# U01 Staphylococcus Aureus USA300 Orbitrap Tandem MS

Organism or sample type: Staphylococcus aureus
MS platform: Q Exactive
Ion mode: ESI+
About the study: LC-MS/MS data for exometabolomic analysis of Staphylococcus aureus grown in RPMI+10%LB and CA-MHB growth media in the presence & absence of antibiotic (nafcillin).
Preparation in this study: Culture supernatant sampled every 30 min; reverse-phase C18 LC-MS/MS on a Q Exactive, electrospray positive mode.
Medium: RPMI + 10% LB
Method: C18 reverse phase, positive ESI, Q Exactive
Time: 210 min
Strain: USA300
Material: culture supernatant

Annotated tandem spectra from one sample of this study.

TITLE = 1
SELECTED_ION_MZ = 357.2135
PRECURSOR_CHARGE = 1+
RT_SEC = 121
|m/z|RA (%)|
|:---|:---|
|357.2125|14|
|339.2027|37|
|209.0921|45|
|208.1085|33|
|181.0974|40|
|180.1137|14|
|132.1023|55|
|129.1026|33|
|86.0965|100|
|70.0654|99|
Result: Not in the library, but it fragments like PyroGlu-Pro-Lys (NCCCCC(NC(=O)C1CCCN1C(=O)C1CCC(=O)N1)C(=O)O) offset by +2.0157 = +H2. Formula C16H28N4O5, [M+H]+. Treat the relationship as a lead only.
Peak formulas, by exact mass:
70.0654: C4H8N+
86.0965: C5H12N+
129.1026: C6H13N2O+
132.1023: C6H14NO2+
181.0974: C9H13N2O2+
209.0921: C10H13N2O3+
339.2027: C16H27N4O4+ loss of H2O
357.2125: C16H29N4O5+ (precursor)

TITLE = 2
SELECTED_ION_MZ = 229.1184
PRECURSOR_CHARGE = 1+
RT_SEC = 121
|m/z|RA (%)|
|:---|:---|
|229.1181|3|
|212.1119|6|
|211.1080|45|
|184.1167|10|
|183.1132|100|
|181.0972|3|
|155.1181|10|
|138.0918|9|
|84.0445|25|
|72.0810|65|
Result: The ion is C10H17N2O4+. Class: Carboxylic acids and derivatives. May be an in-source fragment.
Peak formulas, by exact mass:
72.0810: C4H10N+
84.0445: C4H6NO+
138.0918: C8H12NO+ loss of C2H5NO3
155.1181: C8H15N2O+ loss of C2H2O3
183.1132: C9H15N2O2+ loss of CH2O2
211.1080: C10H15N2O3+ loss of H2O
229.1181: C10H17N2O4+ (precursor)

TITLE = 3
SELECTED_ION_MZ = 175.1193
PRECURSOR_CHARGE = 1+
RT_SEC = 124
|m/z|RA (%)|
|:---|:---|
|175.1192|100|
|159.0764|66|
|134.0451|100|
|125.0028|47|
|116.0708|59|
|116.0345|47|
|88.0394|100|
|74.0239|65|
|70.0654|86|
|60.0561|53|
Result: C6H15N4O2+; most likely C6H14N4O2 as [M+H]+. No structure assigned.
Possible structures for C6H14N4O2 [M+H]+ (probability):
Arginine, NC(N)=NCCCC(N)C(=O)O 0.34
other 0.66
Peak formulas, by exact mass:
70.0654: C4H8N+
74.0239: C2H4NO2+
88.0394: C3H6NO2+ loss of C3H9N3
116.0708: C5H10NO2+ loss of CH5N3
175.1192: C6H15N4O2+ (precursor)

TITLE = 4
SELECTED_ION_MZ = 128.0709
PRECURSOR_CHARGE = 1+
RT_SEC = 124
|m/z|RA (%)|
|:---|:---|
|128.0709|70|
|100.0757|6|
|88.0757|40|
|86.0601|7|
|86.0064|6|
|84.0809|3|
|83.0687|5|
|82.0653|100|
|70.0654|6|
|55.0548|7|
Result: C6H10NO2+; most likely C6H9NO2 as [M+H]+. No structure assigned. Class: Carboxylic acids and derivatives.
Possible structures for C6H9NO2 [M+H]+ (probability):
2,3,4,5-tetrahydropyridine-2-carboxylic acid, O=C(O)C1CCCC=N1 0.10
4-methyl-2,3-dihydro-1H-pyrrole-2-carboxylic acid, CC1=CNC(C(=O)O)C1 0.06
other 0.84
Peak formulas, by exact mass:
55.0548: C4H7+ loss of C2H3NO2
70.0654: C4H8N+ loss of C2H2O2
82.0653: C5H8N+ loss of CH2O2
86.0601: C4H8NO+ loss of C2H2O
100.0757: C5H10NO+ loss of CO
128.0709: C6H10NO2+ (precursor)

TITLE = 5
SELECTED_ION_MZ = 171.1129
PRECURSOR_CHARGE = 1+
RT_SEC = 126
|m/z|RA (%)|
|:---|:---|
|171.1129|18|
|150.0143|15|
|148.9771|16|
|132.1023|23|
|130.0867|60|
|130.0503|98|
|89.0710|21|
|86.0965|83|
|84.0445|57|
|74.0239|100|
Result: The ion is C8H15N2O2+.
Peak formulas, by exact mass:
74.0239: C2H4NO2+ loss of C6H11N
84.0445: C4H6NO+ loss of C4H9NO
86.0965: C5H12N+ loss of C3H3NO2
89.0710: C3H9N2O+ loss of C5H6O
130.0867: C6H12NO2+ loss of C2H3N
132.1023: C6H14NO2+ loss of C2HN
171.1129: C8H15N2O2+ (precursor)

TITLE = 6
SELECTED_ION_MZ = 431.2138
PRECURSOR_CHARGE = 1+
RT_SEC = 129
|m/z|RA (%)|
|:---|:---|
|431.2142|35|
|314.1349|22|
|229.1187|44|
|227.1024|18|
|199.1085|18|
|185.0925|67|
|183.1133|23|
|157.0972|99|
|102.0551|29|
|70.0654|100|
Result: C18H31N4O8+; most likely C18H30N4O8 as [M+H]+. No structure assigned. Class: Polypeptides.
Possible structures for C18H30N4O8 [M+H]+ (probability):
CC(C)C(NC(=O)C(CCC(=O)O)NC(=O)C1CCCN1C(=O)C(N)CO)C(=O)O (in silico) 0.18
other 0.82
Peak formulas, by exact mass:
70.0654: C4H8N+
102.0551: C4H8NO2+
157.0972: C7H13N2O2+
183.1133: C9H15N2O2+
185.0925: C8H13N2O3+
199.1085: C9H15N2O3+
227.1024: C10H15N2O4+
229.1187: C10H17N2O4+
314.1349: C13H20N3O6+
431.2142: C18H31N4O8+ (precursor)

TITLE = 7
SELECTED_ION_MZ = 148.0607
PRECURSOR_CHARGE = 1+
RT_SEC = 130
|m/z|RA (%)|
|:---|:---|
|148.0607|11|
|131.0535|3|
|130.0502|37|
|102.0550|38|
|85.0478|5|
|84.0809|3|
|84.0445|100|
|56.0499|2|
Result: [M+H]+, C5H9NO4, NC(CCC(=O)O)C(=O)O, glutamic acid [level 2]. Compound class: Organic acids and derivatives > Carboxylic acids and derivatives.
Peak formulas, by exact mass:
56.0499: C3H6N+ loss of C2H4O4
84.0445: C4H6NO+ loss of CH2O2 + H2O
102.0550: C4H8NO2+ loss of CH2O2
130.0502: C5H8NO3+ loss of H2O
148.0607: C5H10NO4+ (precursor)

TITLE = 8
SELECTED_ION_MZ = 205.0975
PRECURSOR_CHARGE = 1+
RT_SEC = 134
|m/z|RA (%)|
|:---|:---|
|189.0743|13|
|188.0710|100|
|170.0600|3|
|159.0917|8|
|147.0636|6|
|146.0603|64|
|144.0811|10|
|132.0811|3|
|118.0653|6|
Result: [M+H]+ of Tryptophan (C11H12N2O2); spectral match. [nH]1cc(CC(N)C(=O)O)c2ccccc12 Alternative with the same formula: O=C(O)CNCc1c[nH]c2ccccc12. Belongs to Organoheterocyclic compounds / Indoles and derivatives.
Peak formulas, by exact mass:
118.0653: C8H8N+ loss of C3H5NO2
132.0811: C9H10N+ loss of C2H3NO2
144.0811: C10H10N+ loss of CH3NO2
146.0603: C9H8NO+ loss of C2H5NO
159.0917: C10H11N2+ loss of CH2O2
170.0600: C11H8NO+ loss of H2O + NH3
188.0710: C11H10NO2+ loss of NH3

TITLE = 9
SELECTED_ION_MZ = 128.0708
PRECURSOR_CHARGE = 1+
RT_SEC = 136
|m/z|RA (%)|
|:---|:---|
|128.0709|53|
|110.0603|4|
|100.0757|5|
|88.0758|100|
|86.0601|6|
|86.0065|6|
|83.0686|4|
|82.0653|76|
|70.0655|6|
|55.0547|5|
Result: C6H10NO2+; most likely C6H9NO2 as [M+H]+. No structure assigned. Class: Carboxylic acids and derivatives.
Possible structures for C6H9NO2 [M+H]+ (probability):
2,3,4,5-tetrahydropyridine-2-carboxylic acid, O=C(O)C1CCCC=N1 0.10
4-methyl-2,3-dihydro-1H-pyrrole-2-carboxylic acid, CC1=CNC(C(=O)O)C1 0.06
other 0.84
Peak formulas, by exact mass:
55.0547: C4H7+ loss of C2H3NO2
70.0655: C4H8N+ loss of C2H2O2
82.0653: C5H8N+ loss of CH2O2
86.0601: C4H8NO+ loss of C2H2O
100.0757: C5H10NO+ loss of CO
128.0709: C6H10NO2+ (precursor)

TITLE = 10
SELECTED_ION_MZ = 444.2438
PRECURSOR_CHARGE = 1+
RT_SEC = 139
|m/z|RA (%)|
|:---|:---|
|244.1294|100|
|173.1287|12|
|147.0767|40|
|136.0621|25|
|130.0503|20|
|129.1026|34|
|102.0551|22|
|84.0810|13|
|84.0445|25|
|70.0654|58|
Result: C19H34N5O7+; most likely C19H33N5O7 as [M+H]+. No structure assigned.
Peak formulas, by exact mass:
70.0654: C4H8N+
84.0445: C4H6NO+
84.0810: C5H10N+
102.0551: C4H8NO2+
129.1026: C6H13N2O+
130.0503: C5H8NO3+
136.0621: C5H6N5+
147.0767: C5H11N2O3+
173.1287: C8H17N2O2+
244.1294: C10H18N3O4+

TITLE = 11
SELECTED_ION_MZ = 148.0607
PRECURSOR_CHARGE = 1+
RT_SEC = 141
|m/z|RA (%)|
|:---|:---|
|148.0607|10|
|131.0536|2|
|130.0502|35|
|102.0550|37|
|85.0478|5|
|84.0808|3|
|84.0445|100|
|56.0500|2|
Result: C5H9NO4, seen as [M+H]+. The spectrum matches glutamic acid, NC(CCC(=O)O)C(=O)O (MSI level 2). (Carboxylic acids and derivatives).
Peak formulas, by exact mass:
56.0500: C3H6N+ loss of C2H4O4
84.0445: C4H6NO+ loss of CH2O2 + H2O
102.0550: C4H8NO2+ loss of CH2O2
130.0502: C5H8NO3+ loss of H2O
148.0607: C5H10NO4+ (precursor)

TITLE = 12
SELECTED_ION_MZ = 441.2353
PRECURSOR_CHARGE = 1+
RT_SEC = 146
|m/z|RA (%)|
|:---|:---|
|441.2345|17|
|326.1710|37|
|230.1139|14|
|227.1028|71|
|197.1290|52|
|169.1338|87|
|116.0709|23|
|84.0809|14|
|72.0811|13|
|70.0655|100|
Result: C20H33N4O7+; most likely C20H32N4O7 as [M+H]+. No structure assigned. Class: Polypeptides.
Possible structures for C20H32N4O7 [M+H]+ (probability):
CC(C)C(NC(=O)C1CCCN1)C(=O)NC(CCC(=O)O)C(=O)N1CCCC1C(=O)O (in silico) 0.22
other 0.78
Peak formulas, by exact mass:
70.0655: C4H8N+
72.0811: C4H10N+
84.0809: C5H10N+
116.0709: C5H10NO2+
169.1338: C9H17N2O+
197.1290: C10H17N2O2+
227.1028: C10H15N2O4+
230.1139: C9H16N3O4+
326.1710: C15H24N3O5+
441.2345: C20H33N4O7+ (precursor)

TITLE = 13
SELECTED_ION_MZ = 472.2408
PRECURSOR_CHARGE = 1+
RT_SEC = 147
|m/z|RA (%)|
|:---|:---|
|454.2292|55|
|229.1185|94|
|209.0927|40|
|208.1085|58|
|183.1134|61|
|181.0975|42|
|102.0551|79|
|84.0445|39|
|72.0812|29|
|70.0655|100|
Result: C20H34N5O8+; most likely C20H33N5O8 as [M+H]+. No structure assigned.
Possible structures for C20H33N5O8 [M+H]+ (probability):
CC(C)C(NC(=O)C(CCC(=O)O)NC(=O)C1CCCN1C(=O)C(N)CCC(N)=O)C(=O)O (in silico) 0.12
other 0.88
Peak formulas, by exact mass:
70.0655: C4H8N+
72.0812: C4H10N+
84.0445: C4H6NO+
102.0551: C4H8NO2+
181.0975: C9H13N2O2+
183.1134: C9H15N2O2+
208.1085: C10H14N3O2+
209.0927: C10H13N2O3+
229.1185: C10H17N2O4+
454.2292: C20H32N5O7+ loss of H2O

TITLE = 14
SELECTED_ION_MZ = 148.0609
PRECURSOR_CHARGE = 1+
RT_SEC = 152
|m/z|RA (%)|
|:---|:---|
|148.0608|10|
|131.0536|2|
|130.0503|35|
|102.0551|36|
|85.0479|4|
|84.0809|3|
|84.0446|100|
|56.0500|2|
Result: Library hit: glutamic acid; C5H9NO4; [M+H]+; NC(CCC(=O)O)C(=O)O. Compound class: Carboxylic acids and derivatives.
Peak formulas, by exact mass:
56.0500: C3H6N+ loss of C2H4O4
84.0446: C4H6NO+ loss of CH2O2 + H2O
102.0551: C4H8NO2+ loss of CH2O2
130.0503: C5H8NO3+ loss of H2O
148.0608: C5H10NO4+ (precursor)

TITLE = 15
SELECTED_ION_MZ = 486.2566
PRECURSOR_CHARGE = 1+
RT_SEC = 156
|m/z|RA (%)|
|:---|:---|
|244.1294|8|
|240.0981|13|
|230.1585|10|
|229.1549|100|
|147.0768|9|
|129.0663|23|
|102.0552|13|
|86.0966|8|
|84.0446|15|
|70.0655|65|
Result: C21H36N5O8+; most likely C21H35N5O8 as [M+H]+. No structure assigned.
Possible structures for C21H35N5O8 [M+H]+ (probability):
CC(C)CC(NC(=O)C1CCCN1C(=O)C(CCC(N)=O)NC(=O)C(N)CCC(=O)O)C(=O)O (in silico) 0.06
CCC(C)C(NC(=O)C1CCCN1C(=O)C(CCC(N)=O)NC(=O)C(N)CCC(=O)O)C(=O)O (in silico) 0.05
other 0.89
Peak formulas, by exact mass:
70.0655: C4H8N+
84.0446: C4H6NO+
86.0966: C5H12N+
102.0552: C4H8NO2+
129.0663: C5H9N2O2+
147.0768: C5H11N2O3+
229.1549: C11H21N2O3+
240.0981: C10H14N3O4+
244.1294: C10H18N3O4+

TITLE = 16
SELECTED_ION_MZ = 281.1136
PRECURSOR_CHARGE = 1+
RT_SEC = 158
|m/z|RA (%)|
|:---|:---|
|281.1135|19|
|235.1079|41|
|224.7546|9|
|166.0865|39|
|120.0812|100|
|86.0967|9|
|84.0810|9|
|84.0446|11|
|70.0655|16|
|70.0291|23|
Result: The ion is C13H17N2O5+. Class: Carboxylic acids and derivatives.
Peak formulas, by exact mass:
70.0291: C3H4NO+
70.0655: C4H8N+
84.0446: C4H6NO+
84.0810: C5H10N+
86.0967: C5H12N+
120.0812: C8H10N+
166.0865: C9H12NO2+
235.1079: C12H15N2O3+ loss of CH2O2
281.1135: C13H17N2O5+ (precursor)

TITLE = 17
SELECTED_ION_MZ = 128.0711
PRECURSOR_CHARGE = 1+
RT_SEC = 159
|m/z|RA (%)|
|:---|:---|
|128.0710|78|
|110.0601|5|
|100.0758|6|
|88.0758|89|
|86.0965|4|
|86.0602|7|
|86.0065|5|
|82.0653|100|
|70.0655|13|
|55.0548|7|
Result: C6H10NO2+; most likely C6H9NO2 as [M+H]+. No structure assigned. Class: Carboxylic acids and derivatives.
Possible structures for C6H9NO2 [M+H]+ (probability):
2,3,4,5-tetrahydropyridine-2-carboxylic acid, O=C(O)C1CCCC=N1 0.10
4-methyl-2,3-dihydro-1H-pyrrole-2-carboxylic acid, CC1=CNC(C(=O)O)C1 0.06
other 0.84
Peak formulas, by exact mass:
55.0548: C4H7+ loss of C2H3NO2
70.0655: C4H8N+ loss of C2H2O2
82.0653: C5H8N+ loss of CH2O2
86.0602: C4H8NO+ loss of C2H2O
100.0758: C5H10NO+ loss of CO
110.0601: C6H8NO+ loss of H2O
128.0710: C6H10NO2+ (precursor)

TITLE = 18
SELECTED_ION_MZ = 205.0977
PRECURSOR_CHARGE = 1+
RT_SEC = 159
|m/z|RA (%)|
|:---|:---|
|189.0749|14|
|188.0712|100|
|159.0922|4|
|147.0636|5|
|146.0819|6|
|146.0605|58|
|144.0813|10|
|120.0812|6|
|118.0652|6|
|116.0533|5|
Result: Level 2: Tryptophan | C11H12N2O2 | [M+H]+ | c1ccc2[nH]cc(CC(N)C(=O)O)c2c1 The isomer O=C(O)CNCc1c[nH]c2ccccc12 fits about as well. Compound class: Indoles and derivatives.
Peak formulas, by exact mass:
118.0652: C8H8N+ loss of C3H5NO2
144.0813: C10H10N+ loss of CH3NO2
146.0605: C9H8NO+ loss of C2H5NO
159.0922: C10H11N2+ loss of CH2O2
188.0712: C11H10NO2+ loss of NH3

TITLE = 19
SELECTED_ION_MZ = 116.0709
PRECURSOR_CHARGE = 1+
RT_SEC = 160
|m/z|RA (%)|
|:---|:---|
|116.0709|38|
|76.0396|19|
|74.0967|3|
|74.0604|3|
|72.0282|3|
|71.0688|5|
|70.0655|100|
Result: The ion is C5H10NO2+. Class: Carboxylic acids and derivatives. May be an in-source fragment.
Peak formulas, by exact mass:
70.0655: C4H8N+ loss of CH2O2
76.0396: C2H6NO2+ loss of C3H4
116.0709: C5H10NO2+ (precursor)

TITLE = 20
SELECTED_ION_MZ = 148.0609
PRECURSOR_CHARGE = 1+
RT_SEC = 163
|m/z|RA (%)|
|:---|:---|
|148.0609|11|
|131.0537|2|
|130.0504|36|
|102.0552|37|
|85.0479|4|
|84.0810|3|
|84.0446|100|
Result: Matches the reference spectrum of glutamic acid. Formula C5H9NO4, ion [M+H]+, structure C(=O)(O)CCC(N)C(=O)O. Regioisomers cannot be ruled out by MS2. Belongs to Carboxylic acids and derivatives.
Peak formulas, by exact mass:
84.0446: C4H6NO+ loss of CH2O2 + H2O
102.0552: C4H8NO2+ loss of CH2O2
130.0504: C5H8NO3+ loss of H2O
148.0609: C5H10NO4+ (precursor)
